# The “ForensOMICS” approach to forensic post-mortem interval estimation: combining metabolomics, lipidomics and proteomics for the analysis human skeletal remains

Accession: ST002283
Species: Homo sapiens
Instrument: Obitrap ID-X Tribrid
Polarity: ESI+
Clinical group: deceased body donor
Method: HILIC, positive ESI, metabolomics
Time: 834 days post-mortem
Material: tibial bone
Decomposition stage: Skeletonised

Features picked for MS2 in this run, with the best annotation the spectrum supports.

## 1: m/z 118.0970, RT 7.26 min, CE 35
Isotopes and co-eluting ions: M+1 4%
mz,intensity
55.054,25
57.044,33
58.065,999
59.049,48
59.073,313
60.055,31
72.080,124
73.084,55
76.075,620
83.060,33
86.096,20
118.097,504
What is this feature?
Likely formula C4H11N3O ([M+H]+, ion C4H12N3O+). Likely class: Organonitrogen compounds.
Peaks:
58.065 = C3H8N+ (CH4N2O lost)
59.049 = C3H7O+ (CH5N3 lost)
76.075 = C3H10NO+ (CH2N2 lost)
118.097 = C4H12N3O+ precursor
Chance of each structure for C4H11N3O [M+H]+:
2-(3-hydroxypropyl)guanidine, N=C(N)NCCCO: 0.44
other: 0.56

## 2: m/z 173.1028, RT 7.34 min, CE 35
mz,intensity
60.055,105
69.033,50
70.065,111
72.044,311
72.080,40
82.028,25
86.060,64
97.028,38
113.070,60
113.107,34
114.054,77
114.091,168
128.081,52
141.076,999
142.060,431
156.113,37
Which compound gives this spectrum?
Composition C6H13N4O2+; not identified further.
Peaks:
69.033 = C4H5O+ (C2H8N4O lost)
70.065 = C4H8N+ (C2H5N3O2 lost)
72.044 = C3H6NO+ (C3H7N3O lost)
72.080 = C4H10N+ (C2H3N3O2 lost)
86.060 = C4H8NO+ (C2H5N3O lost)
113.070 = C5H9N2O+ (CH4N2O lost)
114.054 = C5H8NO2+ (CH5N3 lost)
128.081 = C5H10N3O+ (CH3NO lost)
141.076 = C5H9N4O+ (CH4O lost)
142.060 = C5H8N3O2+ (CH5N lost)

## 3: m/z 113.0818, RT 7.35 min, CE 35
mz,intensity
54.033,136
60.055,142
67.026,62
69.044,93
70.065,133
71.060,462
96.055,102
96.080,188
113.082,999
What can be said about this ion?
Likely formula C4H8N4 ([M+H]+, ion C4H9N4+).
Peaks:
54.033 = C3H4N+ (CH5N3 lost)
69.044 = C3H5N2+ (CH4N2 lost)
71.060 = C3H7N2+ (CH2N2 lost)
96.055 = C4H6N3+ (NH3 lost)
113.082 = C4H9N4+ precursor
Chance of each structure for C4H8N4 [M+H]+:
2-(2-cyanoethyl)guanidine, N#CCCN=C(N)N: 0.38
4,5-dihydropyrimidine-2,6-diamine, NC1=NC(N)=NCC1: 0.22
5-methyl-2,5-dihydro-1,2,4-triazin-3-amine, CC1C=NNC(N)=N1: 0.15
4-methyl-1,4-dihydro-1,3,5-triazin-2-amine, CC1N=CNC(N)=N1: 0.07
other: 0.18

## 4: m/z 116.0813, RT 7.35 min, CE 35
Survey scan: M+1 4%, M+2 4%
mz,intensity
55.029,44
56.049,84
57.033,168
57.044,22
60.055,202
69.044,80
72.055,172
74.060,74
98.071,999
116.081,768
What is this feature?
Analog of 3-Guanidinopropionic acid (N=C(N)NCCC(=O)O); mass difference -15.9949, -O. That gives C4H9N3O ([M+H]+). The scaffold is a hypothesis.
Peaks:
56.049 = C3H6N+ (CH4N2O lost)
57.033 = C3H5O+ (CH5N3 lost)
57.044 = C2H5N2+ (C2H5NO lost)
74.060 = C3H8NO+ (CH2N2 lost)
98.071 = C4H8N3+ (H2O lost)
116.081 = C4H10N3O+ precursor

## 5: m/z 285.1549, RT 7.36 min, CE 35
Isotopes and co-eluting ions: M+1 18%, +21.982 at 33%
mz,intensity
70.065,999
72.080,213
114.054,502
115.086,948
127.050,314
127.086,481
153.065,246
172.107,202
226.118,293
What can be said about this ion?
Likely formula C12H20N4O4 ([M+H]+, ion C12H21N4O4+).
Peaks:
70.065 = C4H8N+
72.080 = C4H10N+
114.054 = C5H8NO2+ (C7H13N3O2 lost)
115.086 = C5H11N2O+ (C7H10N2O3 lost)
127.050 = C5H7N2O2+ (C7H14N2O2 lost)
127.086 = C6H11N2O+ (C6H10N2O3 lost)
153.065 = C7H9N2O2+ (C5H12N2O2 lost)
172.107 = C7H14N3O2+ (C5H7NO2 lost)
226.118 = C10H16N3O3+ (C2H5NO lost)
Chance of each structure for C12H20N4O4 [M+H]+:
CC(=O)NC(C)C(=O)NCC(=O)N1CCCC1C(N)=O (in silico): 0.16
other: 0.84

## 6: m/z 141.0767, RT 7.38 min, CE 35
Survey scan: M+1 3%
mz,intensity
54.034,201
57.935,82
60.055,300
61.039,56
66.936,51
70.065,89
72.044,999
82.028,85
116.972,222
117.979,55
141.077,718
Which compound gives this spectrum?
Ion formula probably C5H9N4O+.
Peaks:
54.034 = C3H4N+ (C2H5N3O lost)
70.065 = C4H8N+ (CHN3O lost)
72.044 = C3H6NO+ (C2H3N3 lost)
82.028 = C4H4NO+ (CH5N3 lost)
141.077 = C5H9N4O+ precursor

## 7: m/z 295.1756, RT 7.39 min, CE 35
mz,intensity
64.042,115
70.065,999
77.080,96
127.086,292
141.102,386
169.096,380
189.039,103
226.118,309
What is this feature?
Likely formula C14H22N4O3 ([M+H]+, ion C14H23N4O3+).
Peaks:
70.065 = C4H8N+
127.086 = C6H11N2O+ (C8H12N2O2 lost)
141.102 = C7H13N2O+ (C7H10N2O2 lost)
169.096 = C8H13N2O2+ (C6H10N2O lost)
226.118 = C10H16N3O3+ (C4H7N lost)

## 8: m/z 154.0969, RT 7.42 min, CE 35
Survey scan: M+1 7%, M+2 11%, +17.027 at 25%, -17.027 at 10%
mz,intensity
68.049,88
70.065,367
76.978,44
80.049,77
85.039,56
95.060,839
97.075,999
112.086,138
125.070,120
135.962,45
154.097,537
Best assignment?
Composition C7H12N3O+; not identified further.
Peaks:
68.049 = C4H6N+ (C3H6N2O lost)
70.065 = C4H8N+ (C3H4N2O lost)
80.049 = C5H6N+ (C2H6N2O lost)
85.039 = C3H5N2O+ (C4H7N lost)
95.060 = C5H7N2+ (C2H5NO lost)
97.075 = C5H9N2+ (C2H3NO lost)
112.086 = C5H10N3+ (C2H2O lost)
125.070 = C6H9N2O+ (CH3N lost)
154.097 = C7H12N3O+ precursor

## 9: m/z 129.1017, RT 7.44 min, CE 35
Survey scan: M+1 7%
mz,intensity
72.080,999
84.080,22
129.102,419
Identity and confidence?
Likely formula C6H12N2O ([M+H]+, ion C6H13N2O+). Likely class: Carboxylic acids and derivatives.
Peaks:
72.080 = C4H10N+ (C2H3NO lost)
129.102 = C6H13N2O+ precursor
Chance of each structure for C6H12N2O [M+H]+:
2-amino-1-pyrrolidin-1-ylethanone, NCC(=O)N1CCCC1: 0.32
other: 0.68

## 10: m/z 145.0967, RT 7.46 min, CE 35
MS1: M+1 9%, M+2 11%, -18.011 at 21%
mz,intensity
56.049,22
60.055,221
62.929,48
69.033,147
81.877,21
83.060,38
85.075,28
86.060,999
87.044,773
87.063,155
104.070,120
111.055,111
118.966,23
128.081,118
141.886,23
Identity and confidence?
Likely formula C6H12N2O2 ([M+H]+, ion C6H13N2O2+). Likely class: Carboxylic acids and derivatives.
Peaks:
69.033 = C4H5O+ (C2H8N2O lost)
86.060 = C4H8NO+ (C2H5NO lost)
87.044 = C4H7O2+ (C2H6N2 lost)
104.070 = C4H10NO2+ (C2H3N lost)
111.055 = C5H7N2O+ (CH6O lost)
Chance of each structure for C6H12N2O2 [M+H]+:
CC(N)=NCCCC(=O)O (in silico): 0.22
other: 0.78

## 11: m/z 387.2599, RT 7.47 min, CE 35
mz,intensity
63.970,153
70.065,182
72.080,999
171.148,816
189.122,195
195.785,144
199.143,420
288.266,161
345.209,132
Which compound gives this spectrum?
Likely formula C18H34N4O5 ([M+H]+, ion C18H35N4O5+). Likely class: Polypeptides.
Peaks:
70.065 = C4H8N+
72.080 = C4H10N+
171.148 = C9H19N2O+
189.122 = C8H17N2O3+ (C10H18N2O2 lost)
199.143 = C10H19N2O2+ (C8H16N2O3 lost)
Chance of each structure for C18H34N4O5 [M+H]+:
CC(NC(=O)C(NC(=O)C(NC(=O)C(N)C(C)C)C(C)C)C(C)C)C(=O)O (in silico): 0.14
other: 0.86

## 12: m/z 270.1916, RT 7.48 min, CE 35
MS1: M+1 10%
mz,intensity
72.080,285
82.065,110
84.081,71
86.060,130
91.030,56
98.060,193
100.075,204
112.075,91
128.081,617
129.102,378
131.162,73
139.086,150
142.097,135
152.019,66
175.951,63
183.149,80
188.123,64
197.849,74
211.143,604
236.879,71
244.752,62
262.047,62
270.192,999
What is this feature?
Likely formula C12H23N5O2 ([M+H]+, ion C12H24N5O2+). Likely class: Carboxylic acids and derivatives.
Peaks:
72.080 = C4H10N+ (C8H14N4O2 lost)
82.065 = C5H8N+ (C7H16N4O2 lost)
84.081 = C5H10N+ (C7H14N4O2 lost)
86.060 = C4H8NO+ (C8H16N4O lost)
98.060 = C5H8NO+ (C7H16N4O lost)
100.075 = C5H10NO+ (C7H14N4O lost)
112.075 = C6H10NO+ (C6H14N4O lost)
128.081 = C5H10N3O+ (C7H14N2O lost)
129.102 = C6H13N2O+ (C6H11N3O lost)
139.086 = C7H11N2O+ (C5H13N3O lost)
142.097 = C6H12N3O+ (C6H12N2O lost)
183.149 = C10H19N2O+ (C2H5N3O lost)
211.143 = C11H19N2O2+ (CH5N3 lost)
270.192 = C12H24N5O2+ precursor
Chance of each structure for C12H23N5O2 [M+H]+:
NC(N)=NCCCCC(=O)NCC(=O)N1CCCC1 (in silico): 0.13
other: 0.87

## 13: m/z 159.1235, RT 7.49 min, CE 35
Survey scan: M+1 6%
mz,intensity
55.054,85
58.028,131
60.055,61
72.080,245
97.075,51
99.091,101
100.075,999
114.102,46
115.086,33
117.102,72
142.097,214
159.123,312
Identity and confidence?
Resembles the [M+H]+ spectrum of a known compound (CCCCC(=O)NCCCCN=C(N)N, m/z 215.1866); the precursor differs by -C4H8. Likely C6H14N4O, observed as [M+H]+. The scaffold is a hypothesis.
Peaks:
58.028 = C2H4NO+ (C4H11N3 lost)
72.080 = C4H10N+ (C2H5N3O lost)
97.075 = C5H9N2+ (CH6N2O lost)
99.091 = C5H11N2+ (CH4N2O lost)
100.075 = C5H10NO+ (CH5N3 lost)
114.102 = C5H12N3+ (CH3NO lost)
115.086 = C5H11N2O+ (CH4N2 lost)
117.102 = C5H13N2O+ (CH2N2 lost)
142.097 = C6H12N3O+ (NH3 lost)
159.123 = C6H15N4O+ precursor

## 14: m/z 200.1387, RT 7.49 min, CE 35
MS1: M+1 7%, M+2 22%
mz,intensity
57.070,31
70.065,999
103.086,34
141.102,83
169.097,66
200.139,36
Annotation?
Likely formula C9H17N3O2 ([M+H]+, ion C9H18N3O2+). Likely class: Carboxylic acids and derivatives.
Peaks:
70.065 = C4H8N+ (C5H10N2O2 lost)
141.102 = C7H13N2O+ (C2H5NO lost)
169.097 = C8H13N2O2+ (CH5N lost)
200.139 = C9H18N3O2+ precursor
Chance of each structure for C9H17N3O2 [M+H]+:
CNC(=O)C(C)NC(=O)C1CCCN1 (in silico): 0.20
other: 0.80

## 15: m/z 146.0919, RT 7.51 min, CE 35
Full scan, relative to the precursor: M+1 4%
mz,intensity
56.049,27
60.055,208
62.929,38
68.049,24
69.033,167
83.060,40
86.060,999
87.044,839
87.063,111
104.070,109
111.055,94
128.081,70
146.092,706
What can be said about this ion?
Likely formula C5H11N3O2 ([M+H]+, ion C5H12N3O2+).
Peaks:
69.033 = C4H5O+ (CH7N3O lost)
83.060 = C4H7N2+ (CH5NO2 lost)
86.060 = C4H8NO+ (CH4N2O lost)
87.044 = C4H7O2+ (CH5N3 lost)
104.070 = C4H10NO2+ (CH2N2 lost)
111.055 = C5H7N2O+ (H2O + NH3 lost)
128.081 = C5H10N3O+ (H2O lost)
146.092 = C5H12N3O2+ precursor
Chance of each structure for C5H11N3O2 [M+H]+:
4-guanidinobutanoic acid, NC(N)=NCCCC(=O)O: 0.40
4-(hydrazinylmethylideneamino)butanoic acid, NN=CNCCCC(=O)O: 0.09
other: 0.51

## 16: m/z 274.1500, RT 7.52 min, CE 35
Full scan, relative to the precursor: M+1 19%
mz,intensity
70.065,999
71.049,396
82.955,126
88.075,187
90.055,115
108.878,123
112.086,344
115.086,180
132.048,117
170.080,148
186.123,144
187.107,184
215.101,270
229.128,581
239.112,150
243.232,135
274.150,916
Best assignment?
Likely formula C10H19N5O4 ([M+H]+, ion C10H20N5O4+). Likely class: Carboxylic acids and derivatives.
Peaks:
70.065 = C4H8N+
71.049 = C4H7O+
88.075 = C4H10NO+ (C6H10N4O3 lost)
90.055 = C3H8NO2+ (C7H12N4O2 lost)
112.086 = C5H10N3+ (C5H10N2O4 lost)
115.086 = C5H11N2O+ (C5H9N3O3 lost)
170.080 = C8H12NO3+ (C2H8N4O lost)
186.123 = C8H16N3O2+ (C2H4N2O2 lost)
187.107 = C8H15N2O3+ (C2H5N3O lost)
215.101 = C9H15N2O4+ (CH5N3 lost)
229.128 = C9H17N4O3+ (CH3NO lost)
239.112 = C10H15N4O3+ (H2O + NH3 lost)
274.150 = C10H20N5O4+ precursor

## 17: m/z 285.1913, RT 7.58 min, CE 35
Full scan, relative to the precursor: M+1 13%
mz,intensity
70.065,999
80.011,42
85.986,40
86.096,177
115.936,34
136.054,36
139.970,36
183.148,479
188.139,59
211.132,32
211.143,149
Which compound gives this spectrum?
Putatively Melanostatin (C13H24N4O3, [M+H]+): CC(C)CC(NC(=O)C1CCCN1)C(=O)NCC(N)=O A positional isomer or stereoisomer could give the same spectrum. (Carboxylic acids and derivatives).
Peaks:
70.065 = C4H8N+
86.096 = C5H12N+ (C8H13N3O3 lost)
183.148 = C10H19N2O+ (C3H6N2O2 lost)
188.139 = C8H18N3O2+ (C5H7NO lost)
211.143 = C11H19N2O2+ (C2H6N2O lost)

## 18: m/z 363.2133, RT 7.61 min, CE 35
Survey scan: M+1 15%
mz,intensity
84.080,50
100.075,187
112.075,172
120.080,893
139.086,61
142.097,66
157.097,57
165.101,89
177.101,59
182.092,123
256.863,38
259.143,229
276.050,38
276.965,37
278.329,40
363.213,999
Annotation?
Likely formula C17H26N6O3 ([M+H]+, ion C17H27N6O3+).
Peaks:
84.080 = C5H10N+
100.075 = C5H10NO+
112.075 = C6H10NO+
120.080 = C8H10N+
139.086 = C7H11N2O+
142.097 = C6H12N3O+
157.097 = C7H13N2O2+
165.101 = C9H13N2O+ (C8H14N4O2 lost)
177.101 = C10H13N2O+ (C7H14N4O2 lost)
182.092 = C8H12N3O2+ (C9H15N3O lost)
259.143 = C15H19N2O2+ (C2H8N4O lost)
363.213 = C17H27N6O3+ precursor
Chance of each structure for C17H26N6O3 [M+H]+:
NC(=O)C(Cc1ccccc1)NC(=O)CNC(=O)CCCCN=C(N)N (in silico): 0.20
other: 0.80
